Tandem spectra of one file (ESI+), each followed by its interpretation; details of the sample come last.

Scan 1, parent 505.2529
    pic 505.2540 / 9999 (precursor)
    pic 195.0034 / 7914 (C3H9NaO6P+)
    pic 311.2585 / 3664 (C19H35O3+)
    pic 176.9925 / 3396 (C3H7NaO5P+)
    pic 413.2073 / 1088
    pic 269.0397 / 931
    pic 487.2430 / 773 (C22H41NaO8P+)
    pic 312.2614 / 675
    pic 351.2497 / 603 (C19H36NaO4+)
Assignment: Lipid LPG 16:1 (C22H43O9P, [M+Na]+); chains and positions are not fixed. tR 16.1 min.

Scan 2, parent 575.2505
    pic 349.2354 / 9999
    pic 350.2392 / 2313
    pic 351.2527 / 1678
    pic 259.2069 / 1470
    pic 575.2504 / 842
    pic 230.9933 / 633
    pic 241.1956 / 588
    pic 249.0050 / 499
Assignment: Unknown. tR 14.1 min.

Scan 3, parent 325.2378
    pic 215.1800 / 9999 (C16H23+)
    pic 233.1907 / 9926 (C16H25O+)
    pic 135.1170 / 8554 (C10H15+)
    pic 93.0701 / 6249 (C7H9+)
    pic 149.1328 / 6176 (C11H17+)
    pic 79.0543 / 5776 (C6H7+)
    pic 81.0699 / 5556 (C6H9+)
    pic 67.0542 / 4668 (C5H7+)
    pic 121.1014 / 4626 (C9H13+)
    pic 91.0543 / 4265 (C7H7+)
    pic 205.1951 / 3798 (C15H25+)
    pic 95.0858 / 3332 (C7H11+)
    pic 107.0857 / 2964 (C8H11+)
    pic 159.1172 / 2573 (C12H15+)
    pic 131.0858 / 2401 (C10H11+)
    pic 173.1329 / 2391 (C13H17+)
    pic 133.1015 / 2340 (C10H13+)
    pic 109.1015 / 2325 (C8H13+)
    pic 147.1168 / 2290 (C11H15+)
    pic 123.1170 / 2234 (C9H15+)
    pic 77.0387 / 2029 (C6H5+)
    pic 105.0702 / 2012 (C8H9+)
Assignment: The ion is C19H33O4+. May be an in-source fragment. tR 14.2 min.

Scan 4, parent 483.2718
    pic 311.2581 / 9999 (C19H35O3+)
    pic 312.2614 / 1838
    pic 98.9842 / 1299 (H4O4P+)
    pic 155.0104 / 782 (C3H8O5P+)
    pic 69.0699 / 413 (C5H9+)
Assignment: Likely formula C22H43O9P ([M+H]+, ion C22H44O9P+). tR 16.1 min.

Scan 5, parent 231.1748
    pic 231.1751 / 9999 (precursor)
    pic 91.0546 / 5410 (C7H7+)
    pic 213.1646 / 5268 (C16H21+)
    pic 105.0703 / 3982 (C8H9+)
    pic 133.1015 / 2807 (C10H13+)
    pic 147.1173 / 2529 (C11H15+)
    pic 131.0862 / 2346 (C10H11+)
    pic 171.1173 / 1876 (C13H15+)
    pic 119.0858 / 1769 (C9H11+)
    pic 79.0544 / 1664 (C6H7+)
    pic 145.1021 / 1576 (C11H13+)
    pic 117.0708 / 1372 (C9H9+)
    pic 93.0705 / 1117 (C7H9+)
    pic 77.0387 / 1097 (C6H5+)
    pic 67.0542 / 945 (C5H7+)
    pic 214.1670 / 826
    pic 187.1479 / 821 (C14H19+)
    pic 81.0701 / 784 (C6H9+)
    pic 121.1013 / 760 (C9H13+)
    pic 143.0860 / 746 (C11H11+)
    pic 129.0706 / 727 (C10H9+)
    pic 157.1020 / 713 (C12H13+)
Assignment: The ion is C16H23O+. tR 13.6 min.

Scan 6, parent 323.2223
    pic 231.1750 / 9999 (C16H23O+)
    pic 213.1644 / 9086 (C16H21+)
    pic 133.1015 / 8075 (C10H13+)
    pic 91.0544 / 6728 (C7H7+)
    pic 147.1171 / 5756 (C11H15+)
    pic 105.0701 / 4997 (C8H9+)
    pic 121.1016 / 3784 (C9H13+)
    pic 79.0543 / 3662 (C6H7+)
    pic 119.0858 / 3266 (C9H11+)
    pic 93.0700 / 3222 (C7H9+)
    pic 131.0858 / 3025 (C10H11+)
    pic 135.1172 / 2722 (C10H15+)
    pic 203.1801 / 2651 (C15H23+)
    pic 323.2229 / 2531 (precursor)
    pic 145.1015 / 2499 (C11H13+)
    pic 171.1175 / 2444 (C13H15+)
    pic 81.0699 / 2417 (C6H9+)
    pic 67.0544 / 1999 (C5H7+)
    pic 107.0856 / 1730 (C8H11+)
    pic 232.1783 / 1656
    pic 214.1677 / 1534
    pic 95.0857 / 1522 (C7H11+)
Assignment: The ion is C19H31O4+. tR 13.6 min.

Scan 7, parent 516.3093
    pic 184.0736 / 9999 (C5H15NO4P+)
    pic 86.0966 / 1305 (C5H12N+)
    pic 124.9999 / 1232 (C2H6O4P+)
    pic 185.0769 / 621
Assignment: Lipid LPC 18:4 (C26H46NO7P, [M+H]+); chains and positions are not fixed. tR 15.3 min.

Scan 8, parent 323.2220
    pic 231.1747 / 9999 (C16H23O+)
    pic 91.0544 / 9726 (C7H7+)
    pic 213.1641 / 9106 (C16H21+)
    pic 133.1013 / 8564 (C10H13+)
    pic 105.0700 / 6801 (C8H9+)
    pic 79.0543 / 5898 (C6H7+)
    pic 147.1170 / 5571 (C11H15+)
    pic 121.1012 / 5117 (C9H13+)
    pic 93.0701 / 4782 (C7H9+)
    pic 119.0856 / 4113 (C9H11+)
    pic 81.0699 / 3801 (C6H9+)
    pic 135.1167 / 3686 (C10H15+)
    pic 131.0856 / 3491 (C10H11+)
    pic 67.0543 / 3479 (C5H7+)
    pic 171.1168 / 3215 (C13H15+)
    pic 145.1012 / 3117 (C11H13+)
    pic 203.1796 / 2946 (C15H23+)
    pic 323.2221 / 2934 (precursor)
    pic 107.0859 / 2749 (C8H11+)
    pic 77.0386 / 2275 (C6H5+)
    pic 95.0858 / 2070 (C7H11+)
    pic 249.1854 / 1922 (C16H25O2+)
Assignment: The ion is C19H31O4+. tR 13.4 min.

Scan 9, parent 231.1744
    pic 231.1745 / 9999 (precursor)
    pic 213.1641 / 5634 (C16H21+)
    pic 91.0543 / 5483 (C7H7+)
    pic 105.0700 / 3725 (C8H9+)
    pic 147.1166 / 3091 (C11H15+)
    pic 133.1014 / 2583 (C10H13+)
    pic 119.0859 / 2173 (C9H11+)
    pic 79.0542 / 2052 (C6H7+)
    pic 131.0855 / 2016 (C10H11+)
    pic 171.1171 / 1929 (C13H15+)
    pic 117.0697 / 1604 (C9H9+)
    pic 145.1013 / 1339 (C11H13+)
    pic 121.1008 / 1191 (C9H13+)
    pic 129.0698 / 1191 (C10H9+)
    pic 67.0540 / 1072 (C5H7+)
    pic 185.1321 / 1037 (C14H17+)
    pic 93.0699 / 971 (C7H9+)
    pic 81.0696 / 954 (C6H9+)
    pic 77.0383 / 933 (C6H5+)
    pic 115.0538 / 855 (C9H7+)
    pic 128.0625 / 743 (C10H8+•)
    pic 214.1672 / 731
Assignment: The ion is C16H23O+. tR 13.6 min.

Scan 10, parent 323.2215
    pic 231.1745 / 9999 (C16H23O+)
    pic 213.1640 / 8432 (C16H21+)
    pic 133.1012 / 7904 (C10H13+)
    pic 91.0542 / 7074 (C7H7+)
    pic 147.1169 / 6044 (C11H15+)
    pic 105.0698 / 5522 (C8H9+)
    pic 79.0542 / 3862 (C6H7+)
    pic 121.1013 / 3581 (C9H13+)
    pic 93.0699 / 3286 (C7H9+)
    pic 119.0856 / 3276 (C9H11+)
    pic 203.1795 / 2898 (C15H23+)
    pic 131.0856 / 2783 (C10H11+)
    pic 135.1169 / 2605 (C10H15+)
    pic 171.1171 / 2507 (C13H15+)
    pic 81.0698 / 2496 (C6H9+)
    pic 323.2218 / 2397 (precursor)
    pic 145.1013 / 2373 (C11H13+)
    pic 67.0542 / 2004 (C5H7+)
    pic 107.0857 / 1772 (C8H11+)
    pic 232.1779 / 1672
    pic 214.1676 / 1473
    pic 77.0386 / 1330 (C6H5+)
Assignment: The ion is C19H31O4+. tR 13.6 min.

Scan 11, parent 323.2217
    pic 231.1746 / 9999 (C16H23O+)
    pic 213.1639 / 9296 (C16H21+)
    pic 133.1012 / 8891 (C10H13+)
    pic 91.0542 / 7592 (C7H7+)
    pic 147.1169 / 6606 (C11H15+)
    pic 105.0699 / 5668 (C8H9+)
    pic 121.1013 / 4494 (C9H13+)
    pic 79.0542 / 4087 (C6H7+)
    pic 119.0856 / 3491 (C9H11+)
    pic 93.0697 / 3296 (C7H9+)
    pic 203.1796 / 3156 (C15H23+)
    pic 135.1169 / 3066 (C10H15+)
    pic 171.1168 / 3008 (C13H15+)
    pic 145.1012 / 3003 (C11H13+)
    pic 131.0855 / 2942 (C10H11+)
    pic 81.0699 / 2749 (C6H9+)
    pic 323.2219 / 2749 (precursor)
    pic 67.0541 / 2571 (C5H7+)
    pic 107.0853 / 2292 (C8H11+)
    pic 117.0701 / 1887 (C9H9+)
    pic 232.1776 / 1854
    pic 214.1673 / 1545
Assignment: The ion is C19H31O4+. tR 13.6 min.

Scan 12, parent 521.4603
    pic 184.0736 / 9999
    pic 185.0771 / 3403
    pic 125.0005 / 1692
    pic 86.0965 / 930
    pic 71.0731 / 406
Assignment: Not annotated. tR 16.5 min.

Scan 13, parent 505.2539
    pic 505.2532 / 9999 (precursor)
    pic 195.0031 / 8681 (C3H9NaO6P+)
    pic 176.9925 / 2956 (C3H7NaO5P+)
    pic 311.2581 / 2946 (C19H35O3+)
    pic 413.2063 / 1556 (C19H35NaO6P+)
    pic 269.0401 / 934
    pic 312.2620 / 745
    pic 487.2424 / 744 (C22H41NaO8P+)
    pic 351.2510 / 604 (C19H36NaO4+)
    pic 431.2170 / 422 (C19H37NaO7P+)
Assignment: Lipid LPG 16:1 (C22H43O9P, [M+Na]+); chains and positions are not fixed. tR 16.1 min.

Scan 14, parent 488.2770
    pic 184.0734 / 9999 (C5H15NO4P+)
    pic 124.9998 / 1384 (C2H6O4P+)
    pic 86.0965 / 1333 (C5H12N+)
    pic 185.0760 / 513
Assignment: The ion is C24H43NO7P+. tR 13.7 min.

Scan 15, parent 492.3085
    pic 184.0734 / 9999 (C5H15NO4P+)
    pic 104.1070 / 6098 (C5H14NO+)
    pic 492.3091 / 2419 (precursor)
    pic 86.0963 / 2383 (C5H12N+)
    pic 125.0001 / 1781 (C2H6O4P+)
    pic 474.2981 / 563 (C24H45NO6P+)
    pic 185.0765 / 448
    pic 71.0727 / 427
Assignment: [M+H]+ of LPC 16:2, C24H46NO7P (rule-based lipid annotation). tR 15.9 min.

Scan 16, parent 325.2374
    pic 215.1796 / 9999 (C16H23+)
    pic 233.1901 / 9115 (C16H25O+)
    pic 135.1169 / 8046 (C10H15+)
    pic 79.0542 / 6406 (C6H7+)
    pic 81.0699 / 6215 (C6H9+)
    pic 93.0700 / 5952 (C7H9+)
    pic 149.1325 / 5537 (C11H17+)
    pic 91.0544 / 5336 (C7H7+)
    pic 67.0542 / 5170 (C5H7+)
    pic 121.1013 / 4223 (C9H13+)
    pic 205.1955 / 3794 (C15H25+)
    pic 95.0856 / 2900 (C7H11+)
    pic 107.0857 / 2842 (C8H11+)
    pic 105.0699 / 2832 (C8H9+)
    pic 173.1325 / 2627 (C13H17+)
    pic 77.0385 / 2524 (C6H5+)
    pic 159.1169 / 2324 (C12H15+)
    pic 133.1011 / 2202 (C10H13+)
    pic 147.1168 / 2173 (C11H15+)
    pic 145.1013 / 2073 (C11H13+)
    pic 131.0853 / 1961 (C10H11+)
    pic 109.1014 / 1747 (C8H13+)
Assignment: The ion is C19H33O4+. May be an in-source fragment. tR 14.2 min.

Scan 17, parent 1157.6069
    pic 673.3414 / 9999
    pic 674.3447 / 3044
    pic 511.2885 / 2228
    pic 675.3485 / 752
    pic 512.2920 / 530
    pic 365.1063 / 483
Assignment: Not annotated. tR 13.6 min.

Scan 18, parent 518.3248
    pic 184.0736 / 9999 (C5H15NO4P+)
    pic 86.0966 / 1220 (C5H12N+)
    pic 124.9998 / 1219 (C2H6O4P+)
    pic 185.0764 / 627
Assignment: The ion is C26H49NO7P+. tR 16.3 min.

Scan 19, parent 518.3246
    pic 184.0740 / 9999 (C5H15NO4P+)
    pic 104.1072 / 5366 (C5H14NO+)
    pic 518.3246 / 2800 (precursor)
    pic 86.0966 / 2590 (C5H12N+)
    pic 124.9998 / 1687 (C2H6O4P+)
    pic 500.3148 / 713 (C26H47NO6P+)
    pic 185.0774 / 698
    pic 98.9842 / 487 (H4O4P+)
    pic 105.1106 / 485
Assignment: Fragments are those of a lysophosphatidylcholine. Mass fits LPC 18:3, C26H48NO7P, as [M+H]+. tR 16.7 min.

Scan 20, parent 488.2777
    pic 184.0735 / 9999 (C5H15NO4P+)
    pic 86.0965 / 1538 (C5H12N+)
    pic 124.9998 / 1023 (C2H6O4P+)
    pic 185.0761 / 604
    pic 98.9842 / 447 (H4O4P+)
Assignment: The ion is C24H43NO7P+. tR 13.8 min.

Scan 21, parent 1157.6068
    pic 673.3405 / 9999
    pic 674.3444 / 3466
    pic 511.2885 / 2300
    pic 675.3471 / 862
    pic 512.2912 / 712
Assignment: Not annotated. tR 13.7 min.

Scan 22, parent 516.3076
    pic 184.0734 / 9999 (C5H15NO4P+)
    pic 104.1071 / 7455 (C5H14NO+)
    pic 86.0965 / 2761 (C5H12N+)
    pic 516.3087 / 2062 (precursor)
    pic 124.9994 / 1068 (C2H6O4P+)
    pic 98.9841 / 694 (H4O4P+)
    pic 498.2960 / 623
    pic 185.0770 / 601
    pic 105.1106 / 512
Assignment: Level 3: LPC 18:4 | C26H46NO7P | [M+H]+. Double-bond position and branching are not determined. tR 15.6 min.

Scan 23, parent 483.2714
    pic 311.2581 / 9999 (C19H35O3+)
    pic 312.2613 / 2142
    pic 98.9841 / 1235 (H4O4P+)
    pic 155.0105 / 804 (C3H8O5P+)
    pic 69.0696 / 562 (C5H9+)
Assignment: Likely formula C22H43O9P ([M+H]+, ion C22H44O9P+). tR 16.1 min.

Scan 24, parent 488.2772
    pic 184.0739 / 9999 (C5H15NO4P+)
    pic 104.1072 / 6899 (C5H14NO+)
    pic 488.2779 / 1914 (precursor)
    pic 86.0966 / 1708 (C5H12N+)
    pic 125.0000 / 1592 (C2H6O4P+)
    pic 215.1802 / 928 (C16H23+)
    pic 233.1907 / 842 (C16H25O+)
    pic 470.2666 / 587 (C24H41NO6P+)
    pic 93.0702 / 487 (C7H9+)
    pic 81.0699 / 485 (C6H9+)
    pic 91.0542 / 432 (C7H7+)
    pic 135.1171 / 411 (C10H15+)
Assignment: Fragments are those of a lysophosphatidylcholine. Mass fits LPC 16:4, C24H42NO7P, as [M+H]+. tR 14.0 min.

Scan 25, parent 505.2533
    pic 505.2532 / 9999 (precursor)
    pic 195.0028 / 8422 (C3H9NaO6P+)
    pic 311.2579 / 3381 (C19H35O3+)
    pic 176.9928 / 2812 (C3H7NaO5P+)
    pic 413.2056 / 1459 (C19H35NaO6P+)
    pic 269.0398 / 659
    pic 312.2618 / 644
    pic 487.2412 / 629
    pic 351.2510 / 499 (C19H36NaO4+)
    pic 431.2157 / 386 (C19H37NaO7P+)
    pic 414.2096 / 338
Assignment: Lipid LPG 16:1 (C22H43O9P, [M+Na]+); chains and positions are not fixed. tR 16.1 min.

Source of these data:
Sample origin: Pseudo-nitzschia multistriata
Instrument: Bruker Daltonics maXis series
Study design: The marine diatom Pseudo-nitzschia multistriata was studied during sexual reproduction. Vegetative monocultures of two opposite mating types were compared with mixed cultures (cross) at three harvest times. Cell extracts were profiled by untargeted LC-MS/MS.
Material: cell pellet endo-metabolites
Medium: artificial sea water
Data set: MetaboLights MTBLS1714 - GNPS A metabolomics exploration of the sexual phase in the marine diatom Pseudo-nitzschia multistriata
